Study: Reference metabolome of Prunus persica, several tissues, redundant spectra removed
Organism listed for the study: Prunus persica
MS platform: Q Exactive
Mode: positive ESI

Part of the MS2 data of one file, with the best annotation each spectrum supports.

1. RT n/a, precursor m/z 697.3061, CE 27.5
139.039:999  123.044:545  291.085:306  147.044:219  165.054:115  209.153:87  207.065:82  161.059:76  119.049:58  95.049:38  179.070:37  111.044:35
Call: No confident match or formula.

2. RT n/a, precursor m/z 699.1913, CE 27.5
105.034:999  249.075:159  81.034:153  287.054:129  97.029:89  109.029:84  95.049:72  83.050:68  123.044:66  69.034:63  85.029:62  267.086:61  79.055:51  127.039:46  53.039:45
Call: Ion formula C34H35O16+; adduct and structure open. Class: Flavonoids. (p = 1.00).
Annotated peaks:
- 287.054 = C15H11O6+
- 267.086 = C13H15O6+
- 249.075 = C13H13O5+
- 127.039 = C6H7O3+
- 123.044 = C7H7O2+
- 109.029 = C6H5O2+
- 105.034 = C7H5O+
- 97.029 = C5H5O2+
- 95.049 = C6H7O+
- 85.029 = C4H5O2+
- 83.050 = C5H7O+
- 81.034 = C5H5O+
- 79.055 = C6H7+
- 69.034 = C4H5O+
- 53.039 = C4H5+

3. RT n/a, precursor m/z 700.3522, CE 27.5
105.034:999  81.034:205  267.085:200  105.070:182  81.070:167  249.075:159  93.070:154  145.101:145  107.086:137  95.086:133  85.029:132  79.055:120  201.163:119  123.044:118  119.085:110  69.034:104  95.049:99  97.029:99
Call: Likely formula C34H50O14 ([M+NH4]+, ion C34H54NO14+). Class: Prenol lipids. (p = 0.98).
Annotated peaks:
- 201.163 = C15H21+
- 145.101 = C11H13+
- 123.044 = C7H7O2+
- 119.085 = C9H11+
- 107.086 = C8H11+
- 105.070 = C8H9+
- 105.034 = C7H5O+
- 97.029 = C5H5O2+
- 95.086 = C7H11+
- 95.049 = C6H7O+
- 93.070 = C7H9+
- 85.029 = C4H5O2+
- 81.070 = C6H9+
- 81.034 = C5H5O+
- 79.055 = C6H7+
- 69.034 = C4H5O+

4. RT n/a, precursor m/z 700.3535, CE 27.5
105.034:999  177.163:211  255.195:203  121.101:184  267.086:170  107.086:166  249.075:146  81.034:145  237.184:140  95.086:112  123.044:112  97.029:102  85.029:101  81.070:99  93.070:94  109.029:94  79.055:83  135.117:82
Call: Likely formula C34H50O14 ([M+NH4]+, ion C34H54NO14+). (p = 0.96).
Annotated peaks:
- 255.195 = C15H27O3+
- 237.184 = C15H25O2+
- 177.163 = C13H21+
- 135.117 = C10H15+
- 123.044 = C7H7O2+
- 121.101 = C9H13+
- 109.029 = C6H5O2+
- 107.086 = C8H11+
- 105.034 = C7H5O+
- 97.029 = C5H5O2+
- 95.086 = C7H11+
- 93.070 = C7H9+
- 85.029 = C4H5O2+
- 81.070 = C6H9+
- 81.034 = C5H5O+
- 79.055 = C6H7+

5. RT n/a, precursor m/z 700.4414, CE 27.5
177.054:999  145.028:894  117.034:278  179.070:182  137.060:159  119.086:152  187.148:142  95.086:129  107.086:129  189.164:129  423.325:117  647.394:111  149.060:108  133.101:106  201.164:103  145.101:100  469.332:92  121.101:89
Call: Likely formula C40H58O9 ([M+NH4]+, ion C40H62NO9+). (p = 0.99).
Annotated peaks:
- 647.394 = C40H55O7+
- 469.332 = C30H45O4+
- 423.325 = C29H43O2+
- 201.164 = C15H21+
- 189.164 = C14H21+
- 187.148 = C14H19+
- 179.070 = C10H11O3+
- 177.054 = C10H9O3+
- 149.060 = C9H9O2+
- 145.101 = C11H13+
- 145.028 = C9H5O2+
- 137.060 = C8H9O2+
- 133.101 = C10H13+
- 121.101 = C9H13+
- 119.086 = C9H11+
- 117.034 = C8H5O+
- 107.086 = C8H11+
- 95.086 = C7H11+

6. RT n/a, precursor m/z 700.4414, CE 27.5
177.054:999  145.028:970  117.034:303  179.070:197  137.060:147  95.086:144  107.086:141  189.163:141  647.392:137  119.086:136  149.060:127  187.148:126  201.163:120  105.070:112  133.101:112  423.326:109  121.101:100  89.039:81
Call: Likely formula C40H58O9 ([M+NH4]+, ion C40H62NO9+). (p = 0.99).
Annotated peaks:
- 423.326 = C29H43O2+
- 201.163 = C15H21+
- 189.163 = C14H21+
- 187.148 = C14H19+
- 179.070 = C10H11O3+
- 177.054 = C10H9O3+
- 149.060 = C9H9O2+
- 145.028 = C9H5O2+
- 137.060 = C8H9O2+
- 133.101 = C10H13+
- 121.101 = C9H13+
- 119.086 = C9H11+
- 117.034 = C8H5O+
- 107.086 = C8H11+
- 105.070 = C8H9+
- 95.086 = C7H11+
- 89.039 = C7H5+

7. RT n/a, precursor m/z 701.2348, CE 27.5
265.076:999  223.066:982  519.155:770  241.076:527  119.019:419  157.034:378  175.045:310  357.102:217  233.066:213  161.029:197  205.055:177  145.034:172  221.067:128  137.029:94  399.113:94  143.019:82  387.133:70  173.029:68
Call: Unknown.

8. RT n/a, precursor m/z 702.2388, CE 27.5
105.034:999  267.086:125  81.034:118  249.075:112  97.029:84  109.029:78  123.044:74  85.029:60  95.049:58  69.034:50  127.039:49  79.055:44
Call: Likely formula C34H36O15 ([M+NH4]+, ion C34H40NO15+). (p = 0.96).
Annotated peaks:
- 267.086 = C13H15O6+
- 249.075 = C13H13O5+
- 127.039 = C6H7O3+
- 123.044 = C7H7O2+
- 109.029 = C6H5O2+
- 105.034 = C7H5O+
- 97.029 = C5H5O2+
- 95.049 = C6H7O+
- 85.029 = C4H5O2+
- 81.034 = C5H5O+
- 79.055 = C6H7+
- 69.034 = C4H5O+

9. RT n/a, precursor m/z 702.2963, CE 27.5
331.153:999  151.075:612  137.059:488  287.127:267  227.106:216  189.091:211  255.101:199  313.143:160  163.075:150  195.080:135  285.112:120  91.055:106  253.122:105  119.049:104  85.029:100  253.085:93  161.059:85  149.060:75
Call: Likely formula C32H44O16 ([M+NH4]+, ion C32H48NO16+). Class: 2-arylbenzofuran flavonoids. (p = 0.90).
Annotated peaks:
- 331.153 = C19H23O5+
- 313.143 = C19H21O4+
- 287.127 = C17H19O4+
- 285.112 = C17H17O4+
- 255.101 = C16H15O3+
- 253.122 = C17H17O2+
- 253.085 = C16H13O3+
- 227.106 = C15H15O2+
- 195.080 = C14H11O+
- 189.091 = C12H13O2+
- 163.075 = C10H11O2+
- 161.059 = C10H9O2+
- 151.075 = C9H11O2+
- 149.060 = C9H9O2+
- 137.059 = C8H9O2+
- 119.049 = C8H7O+
- 91.055 = C7H7+
- 85.029 = C4H5O2+

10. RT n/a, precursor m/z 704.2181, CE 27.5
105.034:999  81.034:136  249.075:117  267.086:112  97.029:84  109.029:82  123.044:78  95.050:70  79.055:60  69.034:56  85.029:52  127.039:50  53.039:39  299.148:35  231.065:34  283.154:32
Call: Likely formula C33H34O16 ([M+NH4]+, ion C33H38NO16+). (p = 0.90).
Annotated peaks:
- 267.086 = C13H15O6+
- 249.075 = C13H13O5+
- 127.039 = C6H7O3+
- 123.044 = C7H7O2+
- 109.029 = C6H5O2+
- 105.034 = C7H5O+
- 97.029 = C5H5O2+
- 95.050 = C6H7O+
- 85.029 = C4H5O2+
- 81.034 = C5H5O+
- 79.055 = C6H7+
- 69.034 = C4H5O+

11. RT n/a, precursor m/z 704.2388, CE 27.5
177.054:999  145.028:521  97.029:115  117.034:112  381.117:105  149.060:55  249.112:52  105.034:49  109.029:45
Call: Likely formula C30H38O18 ([M+NH4]+, ion C30H42NO18+). Class: Carboxylic acids and derivatives. (p = 0.97).
Chance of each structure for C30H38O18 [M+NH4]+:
- COc1cc(C=CC(=O)OCC2OC(COC(C)=O)(OC3OC(COC(C)=O)C(OC(C)=O)C(O)C3OC(C)=O)C(O)C2O)ccc1O, p=0.08
- COc1cc(C=CC(=O)OC2C(O)C(CO)OC2(COC(C)=O)OC2OC(COC(C)=O)C(O)C(OC(C)=O)C2OC(C)=O)ccc1O, p=0.06
- COc1cc(C=CC(=O)OC2C(O)C(CO)OC2(COC(C)=O)OC2OC(COC(C)=O)C(OC(C)=O)C(OC(C)=O)C2O)ccc1O (in silico), p=0.04
- something else, p=0.82
Annotated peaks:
- 381.117 = C18H21O9+
- 249.112 = C14H17O4+
- 177.054 = C10H9O3+
- 149.060 = C9H9O2+
- 145.028 = C9H5O2+
- 117.034 = C8H5O+
- 109.029 = C6H5O2+
- 105.034 = C7H5O+
- 97.029 = C5H5O2+

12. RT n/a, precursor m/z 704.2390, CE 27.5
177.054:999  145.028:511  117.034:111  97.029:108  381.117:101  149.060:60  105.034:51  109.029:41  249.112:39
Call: Likely formula C30H38O18 ([M+NH4]+, ion C30H42NO18+). Class: Carboxylic acids and derivatives. (p = 0.97).
Chance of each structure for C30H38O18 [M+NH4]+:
- COc1cc(C=CC(=O)OCC2OC(COC(C)=O)(OC3OC(COC(C)=O)C(OC(C)=O)C(O)C3OC(C)=O)C(O)C2O)ccc1O, p=0.08
- COc1cc(C=CC(=O)OC2C(O)C(CO)OC2(COC(C)=O)OC2OC(COC(C)=O)C(O)C(OC(C)=O)C2OC(C)=O)ccc1O, p=0.06
- COc1cc(C=CC(=O)OC2C(O)C(CO)OC2(COC(C)=O)OC2OC(COC(C)=O)C(OC(C)=O)C(OC(C)=O)C2O)ccc1O (in silico), p=0.04
- something else, p=0.82
Annotated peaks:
- 381.117 = C18H21O9+
- 177.054 = C10H9O3+
- 149.060 = C9H9O2+
- 145.028 = C9H5O2+
- 117.034 = C8H5O+
- 109.029 = C6H5O2+
- 105.034 = C7H5O+
- 97.029 = C5H5O2+

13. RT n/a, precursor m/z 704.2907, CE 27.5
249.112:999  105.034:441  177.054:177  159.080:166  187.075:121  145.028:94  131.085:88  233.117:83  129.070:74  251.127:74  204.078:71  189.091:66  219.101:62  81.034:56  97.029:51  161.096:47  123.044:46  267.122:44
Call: Likely formula C35H42O14 ([M+NH4]+, ion C35H46NO14+). Class: Lignan glycosides. (p = 1.00).
Chance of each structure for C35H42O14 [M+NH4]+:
- COc1cc(C2c3c(cc(OC)c(O)c3OC)CC(CO)C2COC2OC(COC(=O)c3ccccc3)C(O)C(O)C2O)cc(OC)c1O (in silico), p=0.11
- something else, p=0.89
Annotated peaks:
- 267.122 = C14H19O5+
- 249.112 = C14H17O4+
- 233.117 = C14H17O3+
- 219.101 = C13H15O3+
- 189.091 = C12H13O2+
- 187.075 = C12H11O2+
- 177.054 = C10H9O3+
- 161.096 = C11H13O+
- 159.080 = C11H11O+
- 145.028 = C9H5O2+
- 131.085 = C10H11+
- 129.070 = C10H9+
- 123.044 = C7H7O2+
- 105.034 = C7H5O+
- 97.029 = C5H5O2+
- 81.034 = C5H5O+

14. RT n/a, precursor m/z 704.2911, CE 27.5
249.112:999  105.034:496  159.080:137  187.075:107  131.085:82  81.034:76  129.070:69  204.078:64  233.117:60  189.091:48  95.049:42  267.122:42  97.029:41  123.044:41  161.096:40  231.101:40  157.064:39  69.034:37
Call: Likely formula C35H42O14 ([M+NH4]+, ion C35H46NO14+). (p = 1.00).
Chance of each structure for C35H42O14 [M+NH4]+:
- COc1cc(C2c3c(cc(OC)c(O)c3OC)CC(CO)C2COC2OC(COC(=O)c3ccccc3)C(O)C(O)C2O)cc(OC)c1O (in silico), p=0.11
- something else, p=0.89
Annotated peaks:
- 267.122 = C14H19O5+
- 249.112 = C14H17O4+
- 233.117 = C14H17O3+
- 231.101 = C14H15O3+
- 189.091 = C12H13O2+
- 187.075 = C12H11O2+
- 161.096 = C11H13O+
- 159.080 = C11H11O+
- 131.085 = C10H11+
- 129.070 = C10H9+
- 123.044 = C7H7O2+
- 105.034 = C7H5O+
- 97.029 = C5H5O2+
- 95.049 = C6H7O+
- 81.034 = C5H5O+

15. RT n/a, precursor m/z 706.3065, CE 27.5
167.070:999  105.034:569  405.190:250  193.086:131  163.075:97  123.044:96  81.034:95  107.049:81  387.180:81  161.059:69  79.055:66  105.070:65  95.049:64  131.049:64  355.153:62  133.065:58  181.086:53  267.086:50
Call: Likely formula C35H44O14 ([M+NH4]+, ion C35H48NO14+). Class: Lignan glycosides. (p = 1.00).
Annotated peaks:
- 405.190 = C22H29O7+
- 387.180 = C22H27O6+
- 355.153 = C21H23O5+
- 267.086 = C13H15O6+
- 193.086 = C11H13O3+
- 181.086 = C10H13O3+
- 167.070 = C9H11O3+
- 163.075 = C10H11O2+
- 161.059 = C10H9O2+
- 133.065 = C9H9O+
- 131.049 = C9H7O+
- 123.044 = C7H7O2+
- 107.049 = C7H7O+
- 105.070 = C8H9+
- 105.034 = C7H5O+
- 95.049 = C6H7O+
- 81.034 = C5H5O+
- 79.055 = C6H7+

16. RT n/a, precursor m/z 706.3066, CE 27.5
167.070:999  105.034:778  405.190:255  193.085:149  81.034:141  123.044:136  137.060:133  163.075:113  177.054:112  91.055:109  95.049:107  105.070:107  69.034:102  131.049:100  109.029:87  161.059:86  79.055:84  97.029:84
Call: Likely formula C35H44O14 ([M+NH4]+, ion C35H48NO14+). Class: Lignan glycosides. (p = 0.99).
Annotated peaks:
- 405.190 = C22H29O7+
- 193.085 = C11H13O3+
- 177.054 = C10H9O3+
- 167.070 = C9H11O3+
- 163.075 = C10H11O2+
- 161.059 = C10H9O2+
- 137.060 = C8H9O2+
- 131.049 = C9H7O+
- 123.044 = C7H7O2+
- 109.029 = C6H5O2+
- 105.070 = C8H9+
- 105.034 = C7H5O+
- 97.029 = C5H5O2+
- 95.049 = C6H7O+
- 91.055 = C7H7+
- 81.034 = C5H5O+
- 79.055 = C6H7+
- 69.034 = C4H5O+

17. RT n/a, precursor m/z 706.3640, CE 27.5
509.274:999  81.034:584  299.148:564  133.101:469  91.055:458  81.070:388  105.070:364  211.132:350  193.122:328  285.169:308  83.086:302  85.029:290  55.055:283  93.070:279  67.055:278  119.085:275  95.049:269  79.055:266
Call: Likely formula C33H52O15 ([M+NH4]+, ion C33H56NO15+). (p = 0.98).
Annotated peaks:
- 509.274 = C27H41O9+
- 299.148 = C15H23O6+
- 211.132 = C12H19O3+
- 193.122 = C12H17O2+
- 133.101 = C10H13+
- 119.085 = C9H11+
- 105.070 = C8H9+
- 95.049 = C6H7O+
- 93.070 = C7H9+
- 91.055 = C7H7+
- 85.029 = C4H5O2+
- 83.086 = C6H11+
- 81.070 = C6H9+
- 81.034 = C5H5O+
- 79.055 = C6H7+
- 67.055 = C5H7+
- 55.055 = C4H7+

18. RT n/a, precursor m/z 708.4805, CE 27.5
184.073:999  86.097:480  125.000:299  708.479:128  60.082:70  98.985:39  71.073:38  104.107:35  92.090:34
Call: Ion formula C36H71NO10P+; adduct and structure open. (p = 0.97).
Annotated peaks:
- 708.479 = C36H71NO10P+ precursor
- 184.073 = C5H15NO4P+
- 125.000 = C2H6O4P+
- 86.097 = C5H12N+
- 60.082 = C3H10N+

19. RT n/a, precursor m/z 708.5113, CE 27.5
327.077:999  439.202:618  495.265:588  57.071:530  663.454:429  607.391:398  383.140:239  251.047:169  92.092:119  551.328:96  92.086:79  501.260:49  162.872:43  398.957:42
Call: Unassigned.

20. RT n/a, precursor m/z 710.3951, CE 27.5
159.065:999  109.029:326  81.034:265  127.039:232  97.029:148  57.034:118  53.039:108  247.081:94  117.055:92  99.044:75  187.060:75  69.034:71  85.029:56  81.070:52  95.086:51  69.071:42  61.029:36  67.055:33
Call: Likely formula C33H56O15 ([M+NH4]+, ion C33H60NO15+). (p = 0.97).
Annotated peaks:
- 247.081 = C10H15O7+
- 187.060 = C8H11O5+
- 159.065 = C7H11O4+
- 127.039 = C6H7O3+
- 117.055 = C5H9O3+
- 109.029 = C6H5O2+
- 99.044 = C5H7O2+
- 97.029 = C5H5O2+
- 95.086 = C7H11+
- 85.029 = C4H5O2+
- 81.070 = C6H9+
- 81.034 = C5H5O+
- 69.071 = C5H9+
- 69.034 = C4H5O+
- 57.034 = C3H5O+
- 53.039 = C4H5+

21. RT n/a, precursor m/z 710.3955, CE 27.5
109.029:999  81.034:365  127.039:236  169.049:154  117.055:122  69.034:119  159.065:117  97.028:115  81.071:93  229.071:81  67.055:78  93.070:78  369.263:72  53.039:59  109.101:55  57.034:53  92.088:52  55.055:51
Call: Likely formula C33H56O15 ([M+NH4]+, ion C33H60NO15+). (p = 0.98).
Annotated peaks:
- 369.263 = C21H37O5+
- 229.071 = C10H13O6+
- 169.049 = C8H9O4+
- 159.065 = C7H11O4+
- 127.039 = C6H7O3+
- 117.055 = C5H9O3+
- 109.101 = C8H13+
- 109.029 = C6H5O2+
- 97.028 = C5H5O2+
- 93.070 = C7H9+
- 81.071 = C6H9+
- 81.034 = C5H5O+
- 69.034 = C4H5O+
- 67.055 = C5H7+
- 57.034 = C3H5O+
- 55.055 = C4H7+
- 53.039 = C4H5+

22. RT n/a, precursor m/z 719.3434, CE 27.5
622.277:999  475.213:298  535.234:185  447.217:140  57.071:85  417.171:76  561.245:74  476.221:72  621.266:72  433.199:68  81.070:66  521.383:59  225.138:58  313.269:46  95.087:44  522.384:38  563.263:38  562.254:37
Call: Unassigned.

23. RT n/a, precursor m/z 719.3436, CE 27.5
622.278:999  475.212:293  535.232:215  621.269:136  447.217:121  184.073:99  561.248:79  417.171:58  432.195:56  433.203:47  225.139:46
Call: Not annotated.

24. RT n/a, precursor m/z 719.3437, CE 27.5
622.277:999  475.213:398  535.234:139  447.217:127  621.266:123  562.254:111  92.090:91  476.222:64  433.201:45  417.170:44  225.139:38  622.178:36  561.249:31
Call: Unassigned.

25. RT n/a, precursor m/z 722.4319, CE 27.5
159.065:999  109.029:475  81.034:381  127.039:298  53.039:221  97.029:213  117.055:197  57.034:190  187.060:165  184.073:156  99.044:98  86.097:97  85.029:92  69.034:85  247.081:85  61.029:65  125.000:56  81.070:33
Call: Likely formula C35H60O14 ([M+NH4]+, ion C35H64NO14+). (p = 0.96).
Annotated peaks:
- 247.081 = C10H15O7+
- 187.060 = C8H11O5+
- 184.073 = C9H12O4+•
- 159.065 = C7H11O4+
- 127.039 = C6H7O3+
- 117.055 = C5H9O3+
- 109.029 = C6H5O2+
- 99.044 = C5H7O2+
- 97.029 = C5H5O2+
- 85.029 = C4H5O2+
- 81.034 = C5H5O+
- 69.034 = C4H5O+
- 61.029 = C2H5O2+
- 57.034 = C3H5O+
- 53.039 = C4H5+

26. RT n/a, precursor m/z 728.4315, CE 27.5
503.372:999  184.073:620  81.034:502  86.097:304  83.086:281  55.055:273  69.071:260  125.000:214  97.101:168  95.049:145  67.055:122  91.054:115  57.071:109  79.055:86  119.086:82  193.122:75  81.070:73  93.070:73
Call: Formula only (level 4): ion C41H63NO8P+; adduct uncertain.
Annotated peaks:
- 503.372 = C31H51O5+
- 193.122 = C12H17O2+
- 184.073 = C5H15NO4P+
- 125.000 = C2H6O4P+
- 119.086 = C9H11+
- 97.101 = C7H13+
- 95.049 = C6H7O+
- 93.070 = C7H9+
- 91.054 = C7H7+
- 86.097 = C5H12N+
- 83.086 = C6H11+
- 81.070 = C6H9+
- 81.034 = C5H5O+
- 79.055 = C6H7+
- 69.071 = C5H9+
- 67.055 = C5H7+
- 57.071 = C4H9+
- 55.055 = C4H7+

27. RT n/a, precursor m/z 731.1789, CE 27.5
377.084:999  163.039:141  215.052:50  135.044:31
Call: Ion formula C32H36NaO18+; adduct and structure open. Class: Organooxygen compounds. (p = 1.00).
Annotated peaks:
- 377.084 = C16H18NaO9+
- 215.052 = C7H12NaO6+
- 163.039 = C9H7O3+

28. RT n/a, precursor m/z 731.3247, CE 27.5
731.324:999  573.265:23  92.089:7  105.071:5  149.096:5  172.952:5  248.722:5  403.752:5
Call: Unknown.

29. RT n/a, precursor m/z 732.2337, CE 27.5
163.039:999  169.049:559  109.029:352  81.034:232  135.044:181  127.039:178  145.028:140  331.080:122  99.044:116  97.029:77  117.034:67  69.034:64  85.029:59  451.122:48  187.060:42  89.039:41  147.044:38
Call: Likely formula C31H38O19 ([M+NH4]+, ion C31H42NO19+). Class: Carboxylic acids and derivatives. (p = 0.98).
Annotated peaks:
- 451.122 = C21H23O11+
- 331.080 = C17H15O7+
- 187.060 = C8H11O5+
- 169.049 = C8H9O4+
- 163.039 = C9H7O3+
- 145.028 = C9H5O2+
- 135.044 = C8H7O2+
- 127.039 = C6H7O3+
- 117.034 = C8H5O+
- 109.029 = C6H5O2+
- 99.044 = C5H7O2+
- 97.029 = C5H5O2+
- 89.039 = C7H5+
- 85.029 = C4H5O2+
- 81.034 = C5H5O+
- 69.034 = C4H5O+
